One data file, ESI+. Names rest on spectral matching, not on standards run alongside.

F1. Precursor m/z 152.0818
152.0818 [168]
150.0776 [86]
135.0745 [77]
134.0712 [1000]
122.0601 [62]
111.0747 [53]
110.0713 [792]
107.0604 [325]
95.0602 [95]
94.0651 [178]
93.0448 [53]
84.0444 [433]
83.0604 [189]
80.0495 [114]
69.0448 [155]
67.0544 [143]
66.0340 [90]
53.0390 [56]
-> C7H10N3O+; most likely C7H9N3O as [M+H]+. No structure assigned. Observed at 2.7 min.
Peak formulas, by exact mass: m/z 134.0712 C7H8N3+ (H2O lost) | m/z 110.0713 C5H8N3+ (C2H2O lost) | m/z 107.0604 C6H7N2+ (CH3NO lost) | m/z 95.0602 C5H7N2+ (C2H3NO lost) | m/z 94.0651 C6H8N+ (CH2N2O lost) | m/z 93.0448 C5H5N2+ (C2H5NO lost) | m/z 84.0444 C4H6NO+ (C3H4N2 lost) | m/z 83.0604 C4H7N2+ (C3H3NO lost) | m/z 80.0495 C5H6N+ (C2H4N2O lost) | m/z 69.0448 C3H5N2+ (C4H5NO lost) | m/z 67.0544 C5H7+ (C2H3N3O lost) | m/z 66.0340 C4H4N+ (C3H6N2O lost) | m/z 53.0390 C4H5+ (C3H5N3O lost)

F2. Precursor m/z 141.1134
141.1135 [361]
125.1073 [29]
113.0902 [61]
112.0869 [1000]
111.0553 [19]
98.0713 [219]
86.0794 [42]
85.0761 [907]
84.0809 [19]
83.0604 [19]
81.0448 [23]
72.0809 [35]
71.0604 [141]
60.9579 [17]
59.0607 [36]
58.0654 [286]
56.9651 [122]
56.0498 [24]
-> Level 3: C6H12N4 | [M+H]+ | Methenamine or isomer | C1N2CN3CN1CN(C2)C3. Compound class: Triazinanes. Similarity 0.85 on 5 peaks. Observed at 2.6 min.
Peak formulas, by exact mass: m/z 141.1135 precursor | m/z 112.0869 C5H10N3+ (CH3N lost) | m/z 98.0713 C4H8N3+ (C2H5N lost) | m/z 85.0761 C4H9N2+ (C2H4N2 lost) | m/z 71.0604 C3H7N2+ (C3H6N2 lost) | m/z 58.0654 C3H8N+ (C3H5N3 lost)

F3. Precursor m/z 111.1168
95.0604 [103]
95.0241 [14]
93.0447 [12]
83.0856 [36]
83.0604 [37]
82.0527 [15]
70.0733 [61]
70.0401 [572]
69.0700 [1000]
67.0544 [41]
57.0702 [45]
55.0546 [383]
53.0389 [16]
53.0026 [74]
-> Ion formula C8H15+; adduct and structure open. Observed at 2.7 min.
Peak formulas, by exact mass: m/z 69.0700 C5H9+ (C3H6 lost) | m/z 67.0544 C5H7+ (C3H8 lost) | m/z 57.0702 C4H9+ (C4H6 lost) | m/z 55.0546 C4H7+ (C4H8 lost)

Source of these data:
Sample origin: Escherichia coli
Instrument: Exactive (Thermo Scientific)
Preparation in this study: Extraction with chloroform:methanol:water (1:3:1) for HILIC (ZIC-pHILIC) or 2:1 chloroform:methanol for lipids (C30 reverse phase); UltiMate 3000 RSLC coupled to Exactive Orbitrap.
Title: MetaboLights MTBLS464 - GNPS Untargeted Metabolomics To Ascertain Antibiotic Modes of Action
